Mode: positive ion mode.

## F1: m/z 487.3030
>50%:
487.3018 [C27H44NaO6+ precursor]
15-50%:
413.2668 [C24H38NaO4+]
4-15%:
414.2674	90.9764
<4%:
220.9336
Identity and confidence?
Ion C27H44NaO6+, likely [M+Na]+ of C27H44O6; structure open. Likely class: Steroids and steroid derivatives. (p = 0.98). Retention 353 s.

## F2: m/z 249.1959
>50%:
130.1591 [C8H20N+]
15-50%:
249.1967 [C15H25N2O+ precursor]	57.0704 [C4H9+]	156.1391 [C9H18NO+]
4-15%:
74.0967 [C4H12N+]
<4%:
81.0700	149.0946
What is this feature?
Ion C15H25N2O+, likely [M+H]+ of C15H24N2O; structure open. Likely class: Benzene and substituted derivatives. (p = 1.00). Retention 353 s.
Candidates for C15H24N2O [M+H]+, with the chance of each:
- 1,1-dibutyl-3-phenylurea, CCCCN(CCCC)C(=O)Nc1ccccc1 50%
- CC(C)CN(CC(C)C)C(=O)Nc1ccccc1 20%
- not listed 30%

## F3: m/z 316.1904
>50%:
135.0441 [C8H7O2+]	86.0965 [C5H12N+]	316.1906 [C19H26NO3+ precursor]
15-50%:
112.0757 [C6H10NO+]
4-15%:
213.0911 [C14H13O2+]	194.1539 [C12H20NO+]	231.1017 [C14H15O3+]	84.0809 [C5H10N+]	168.1384	69.0702
Annotation?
Tentative: piperettine (C19H25NO3, [M+H]+), O=C(CCCCC=Cc1ccc2c(c1)OCO2)N1CCCCC1, or a close isomer. Class: Organoheterocyclic compounds > Benzodioxoles. Retention 354 s.

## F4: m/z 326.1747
>50%:
98.0601 [C5H8NO+]	165.1150 [C10H15NO+•]	326.1751 [C20H24NO3+ precursor]	131.0492 [C9H7O+]
15-50%:
161.0598 [C10H9O2+]
4-15%:
150.0918 [C9H12NO+]	227.1070 [C15H15O2+]	293.1496	72.0809 [C4H10N+]	284.1447
Identity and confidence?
Composition C20H24NO3+; not identified further. Likely class: Benzodioxoles. (p = 1.00). Retention 354 s.

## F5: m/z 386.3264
>50%:
85.0285 [C4H5O2+]
15-50%:
386.3263 [C22H44NO4+ precursor]
4-15%:
60.0812 [C3H10N+]	327.2515	81.0700 [C6H9+]	95.0856 [C7H11+]
Annotation?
acylcarnitine; CAR 15:0; C22H43NO4; [M+H]+. Retention 355 s.

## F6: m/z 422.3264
>50%:
85.0285 [C4H5O2+]	422.3268 [C25H44NO4+ precursor]
15-50%:
81.0700 [C6H9+]	95.0857 [C7H11+]	60.0812 [C3H10N+]	67.0546 [C5H7+]
4-15%:
109.1012 [C8H13+]	320.2948 [C21H38NO+]	123.1170 [C9H15+]	144.1017 [C7H14NO2+]
Which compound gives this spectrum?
Composition C25H44NO4+; not identified further. Likely class: Fatty Acyls. (p = 1.00). Retention 358 s.

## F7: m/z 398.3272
>50%:
85.0285 [C4H5O2+]
15-50%:
398.3263 [C23H44NO4+ precursor]
4-15%:
360.2520	262.2526 [C18H32N+]	60.0811 [C3H10N+]	90.9764	97.1008 [C7H13+]
<4%:
362.2636	95.0858	64.9778
What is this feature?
acylcarnitine; CAR 16:1; C23H43NO4; [M+H]+. Retention 361 s.

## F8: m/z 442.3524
>50%:
85.0285 [C4H5O2+]	442.3528 [C25H48NO5+ precursor]
4-15%:
60.0812 [C3H10N+]	145.0496 [C6H9O4+]	144.1017 [C7H14NO2+]	90.9767	95.0853 [C7H11+]
<4%:
83.0857	81.0699	109.1013
Identity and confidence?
acylcarnitine; CAR 18:1;O; C25H47NO5; [M+H]+. Retention 361 s.

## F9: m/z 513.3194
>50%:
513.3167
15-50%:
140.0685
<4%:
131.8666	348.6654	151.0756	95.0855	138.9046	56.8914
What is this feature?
Not annotated. Retention 362 s.

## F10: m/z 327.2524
>50%:
131.0492 [C9H7O+]	161.0597
15-50%:
167.1305
4-15%:
103.0542 [C8H7+]	57.0703 [C4H9+]	135.0440 [C8H7O2+]	107.0855 [C8H11+]	229.1225	227.1068	68.0624
What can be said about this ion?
Composition C19H35O4+; not identified further. (p = 1.00). Retention 363 s.

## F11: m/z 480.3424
>50%:
104.1070 [C5H14NO+]
4-15%:
184.0732 [C5H15NO4P+]	86.0963 [C5H12N+]	480.3445 [C24H51NO6P+ precursor]	124.9997 [C2H6O4P+]
<4%:
95.0854	90.9766	81.0700	69.0700	165.0907
Annotation?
Composition C24H51NO6P+; not identified further. Likely class: Glycerophospholipids. (p = 1.00). Retention 363 s.

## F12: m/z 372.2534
>50%:
123.0441 [C7H7O2+]	372.2538 [C23H34NO3+ precursor]
15-50%:
137.0234	149.0598 [C9H9O2+]	107.0492 [C7H7O+]	163.0755 [C10H11O2+]	95.0855 [C7H11+]	131.0492 [C9H7O+]	271.1692 [C18H23O2+]	175.0755 [C11H11O2+]
Identity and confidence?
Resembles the [M+H]+ spectrum of guineensine (CC(C)CNC(=O)C=CC=CCCCCCCC=Cc1ccc2c(c1)OCO2, m/z 384.2533); the precursor differs by -C. So [M+H]+ of C23H33NO3. Treat the relationship as a lead only. Retention 363 s.

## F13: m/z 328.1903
>50%:
131.0492 [C9H7O+]	161.0598 [C10H9O2+]
15-50%:
328.1905 [C20H26NO3+ precursor]
4-15%:
167.1305	103.0543 [C8H7+]	57.0704 [C4H9+]	107.0855 [C8H11+]	135.0440 [C8H7O2+]	227.1071 [C15H15O2+]	68.0624
What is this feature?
Composition C20H26NO3+; not identified further. Likely class: Benzodioxoles. (p = 1.00). Retention 363 s.

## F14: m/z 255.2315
>50%:
83.0856 [C6H11+]	57.0703 [C4H9+]	69.0702 [C5H9+]	97.1011 [C7H13+]	71.0858 [C5H11+]	219.2108 [C16H27+]	135.1168 [C10H15+]	81.0700 [C6H9+]	95.0855 [C7H11+]	149.1325
What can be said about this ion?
Composition C16H31O2+; not identified further. Likely class: Fatty Acyls. (p = 1.00). Retention 367 s.

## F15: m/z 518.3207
>50%:
146.9818 [C2H5NaO4P+]	459.2474 [C21H41NaO7P+]
15-50%:
313.2726 [C19H37O3+]	86.0965 [C5H12N+]	518.3188 [C24H50NNaO7P+ precursor]	104.1068 [C5H14NO+]
4-15%:
57.0702 [C4H9+]	277.1769	71.0859 [C5H11+]	95.0851 [C7H11+]
Best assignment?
[M+Na]+ of C24H50NO7P. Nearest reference: LPC 16:0; the fit is partial. Belongs to lysophosphatidylcholine. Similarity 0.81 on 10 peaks. Retention 369 s.

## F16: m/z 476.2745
>50%:
433.2325 [C19H39NaO7P+]	165.0910
15-50%:
313.2736 [C19H37O3+]	415.2220 [C19H37NaO6P+]
4-15%:
120.9661	476.2770 [C21H44NNaO7P+ precursor]	235.1335	434.2365	166.0944	195.0031 [C3H9NaO6P+]
Annotation?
Tentative: LPE 16:0 (C21H44NO7P, [M+Na]+). Compound class: lysophosphatidylethanolamine. Retention 369 s.

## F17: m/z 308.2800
>50%:
151.0966 [C6H15O4+]	89.0596	90.9764
15-50%:
71.0858 [C5H11+]	85.1012 [C6H13+]	57.0703 [C4H9+]	133.0857
4-15%:
81.0700 [C6H9+]	95.0853 [C7H11+]
Which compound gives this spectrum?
Ion C16H38NO4+, likely [M+NH4]+ of C16H34O4; structure open. Likely class: Organooxygen compounds. (p = 0.96). Retention 370 s.
Candidates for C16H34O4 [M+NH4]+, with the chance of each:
- 2-[2-(2-decoxyethoxy)ethoxy]ethanol, CCCCCCCCCCOCCOCCOCCO 49%
- 2-[2-[2-(8-methylnonoxy)ethoxy]ethoxy]ethanol, CC(C)CCCCCCCOCCOCCOCCO 14%
- 2-[2-[2-(3-methylnonoxy)ethoxy]ethoxy]ethanol, CCCCCCC(C)CCOCCOCCOCCO 6%
- 2-[2-[2-(7-methylnonoxy)ethoxy]ethoxy]ethanol, CCC(C)CCCCCCOCCOCCOCCO 4%
- not listed 27%

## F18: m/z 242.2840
>50%:
242.2841 [C16H36N+ precursor]
15-50%:
57.0703 [C4H9+]	71.0858 [C5H11+]	85.1012 [C6H13+]
<4%:
72.0890
What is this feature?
Composition C16H36N+; not identified further. Likely class: Organonitrogen compounds. May be an in-source fragment. (p = 1.00). Retention 373 s.

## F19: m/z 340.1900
>50%:
112.0756 [C6H10NO+]	340.1911 [C21H26NO3+ precursor]
15-50%:
131.0491 [C9H7O+]	179.1307 [C11H17NO+•]	161.0597 [C10H9O2+]	86.0964 [C5H12N+]
4-15%:
227.1067 [C15H15O2+]	69.0701 [C5H9+]	138.0915 [C8H12NO+]	135.0440 [C8H7O2+]
Best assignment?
Composition C21H26NO3+; not identified further. Likely class: Benzodioxoles. (p = 0.99). Retention 374 s.

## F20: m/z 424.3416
>50%:
85.0285 [C4H5O2+]	424.3422 [C25H46NO4+ precursor]
4-15%:
60.0812 [C3H10N+]	69.0702 [C5H9+]	83.0856 [C6H11+]
<4%:
144.1019	97.1011	95.0854	81.0700	55.0547
Which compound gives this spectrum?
Composition C25H46NO4+; not identified further. Likely class: Fatty Acyls. (p = 1.00). Retention 375 s.

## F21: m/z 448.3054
>50%:
177.0911 [C11H13O2+]	76.0395 [C2H6NO2+]	137.0598 [C8H9O2+]
15-50%:
191.1066 [C12H15O2+]	373.2733 [C24H37O3+]	163.0754 [C10H11O2+]	312.2523 [C18H34NO3+]
4-15%:
161.0960 [C11H13O+]	448.3015 [C26H42NO5+ precursor]	236.1279 [C13H18NO3+]
Identity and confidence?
Composition C26H42NO5+; not identified further. (p = 0.94). Retention 378 s.

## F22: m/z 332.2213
>50%:
135.0440 [C8H7O2+]
15-50%:
74.0967 [C4H12N+]	149.0595 [C9H9O2+]	332.2216 [C20H30NO3+ precursor]
4-15%:
126.0218	128.9536	57.0705 [C4H9+]	81.0699 [C6H9+]	210.1853 [C13H24NO+]	69.0701 [C5H9+]
What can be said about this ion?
Composition C20H30NO3+; not identified further. Likely class: Benzodioxoles. (p = 1.00). Retention 378 s.

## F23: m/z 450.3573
>50%:
450.3571 [C27H48NO4+ precursor]	81.0700 [C6H9+]	69.0702 [C5H9+]	85.0285 [C4H5O2+]
15-50%:
95.0854 [C7H11+]	109.1012 [C8H13+]	60.0812 [C3H10N+]
4-15%:
315.1891	123.1170 [C9H15+]	137.1326 [C10H17+]
Annotation?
Composition C27H48NO4+; not identified further. (p = 0.99). Retention 379 s.

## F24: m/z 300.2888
>50%:
282.2785 [C18H36NO+]
15-50%:
97.1011 [C7H13+]	83.0857 [C6H11+]	69.0702 [C5H9+]	265.2532 [C18H33O+]	247.2415 [C18H31+]	95.0855 [C7H11+]	81.0700 [C6H9+]	71.0859 [C5H11+]	57.0704 [C4H9+]
What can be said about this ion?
Composition C18H38NO2+; not identified further. Likely class: Fatty Acyls. (p = 1.00). Retention 379 s.

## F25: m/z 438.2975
>50%:
266.2840 [C18H36N+]
15-50%:
284.2943 [C18H38NO+]	438.2981 [C21H45NO6P+ precursor]	420.2870 [C21H43NO5P+]
4-15%:
84.0809 [C5H10N+]	267.2872	155.0109 [C3H8O5P+]	364.2609 [C18H39NO4P+]	285.2985
<4%:
142.0264 [C2H9NO4P+]
What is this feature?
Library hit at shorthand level: LPE O-16:1 | C21H44NO6P | [M+H]+. (ether lysophosphatidylethanolamine). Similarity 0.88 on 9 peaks. Retention 380 s.

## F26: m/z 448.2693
>50%:
308.1486 [C16H22NO5+]	448.2686 [C25H38NO6+ precursor]	290.1382 [C16H20NO4+]
15-50%:
272.1277 [C16H18NO3+]	430.2583 [C25H36NO5+]
4-15%:
90.9765	85.0283 [C4H5O2+]	309.1540	109.1011 [C8H13+]	291.1416
Best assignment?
Best formula C25H37NO6 as [M+H]+; not identified further. Retention 382 s.

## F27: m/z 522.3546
>50%:
184.0733 [C5H15NO4P+]	104.1070 [C5H14NO+]
15-50%:
86.0965 [C5H12N+]
4-15%:
522.3550 [C26H53NO7P+ precursor]	124.9998 [C2H6O4P+]	60.0812 [C3H10N+]	504.3448 [C26H51NO6P+]
<4%:
185.0766	105.1103
What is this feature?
[M+H]+ of LPC 18:1, C26H52NO7P (rule-based lipid annotation). Retention 384 s.

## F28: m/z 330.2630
>50%:
76.0395 [C2H6NO2+]
15-50%:
312.2530 [C18H34NO3+]
4-15%:
121.1012 [C9H13+]	135.1168 [C10H15+]	95.0855 [C7H11+]	81.0701 [C6H9+]	97.1013 [C7H13+]	90.9766	83.0856 [C6H11+]	219.2107 [C16H27+]
Identity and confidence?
C18H35NO4, seen as [M+H]+. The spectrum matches 3-hydroxyhexadecanoyl glycine, CCCCCCCCCCCCCC(O)CC(=O)NCC(=O)O (MSI level 2). Branching and double-bond position are not determined by this spectrum. Compound class: Carboxylic acids and derivatives. Retention 385 s.

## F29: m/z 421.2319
>50%:
421.2328 [C18H39NaO7P+ precursor]
15-50%:
146.9819 [C2H5NaO4P+]	321.1436 [C12H27NaO6P+]
4-15%:
221.0545 [C6H15NaO5P+]	90.9766	203.0441 [C6H13NaO4P+]	80.9480
<4%:
322.1454	158.9634	216.9230
Annotation?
Ion C18H39NaO7P+, likely [M+Na]+ of C18H39O7P; structure open. Likely class: Organic phosphoric acids and derivatives. (p = 0.97). Retention 385 s.
Candidates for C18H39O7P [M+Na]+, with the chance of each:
- Tri(butoxyethyl)phosphate, CCCCOCCOP(=O)(OCCOCCCC)OCCOCCCC 17%
- not listed 83%

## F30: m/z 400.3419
>50%:
85.0285 [C4H5O2+]
15-50%:
400.3422 [C23H46NO4+ precursor]
4-15%:
60.0812 [C3H10N+]	341.2689 [C20H37O4+]
<4%:
144.1019	86.0318
Best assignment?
Composition C23H46NO4+; not identified further. Likely class: Fatty Acyls. (p = 1.00). Retention 387 s.

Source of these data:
Sample origin: Homo sapiens
Instrument: Q Exactive
Preparation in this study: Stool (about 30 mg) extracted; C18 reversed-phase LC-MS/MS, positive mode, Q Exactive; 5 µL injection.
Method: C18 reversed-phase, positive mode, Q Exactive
Material: feces
Clinical group: inflammatory bowel disease
Data set: SEED - Hyperbaric
Keywords: stool
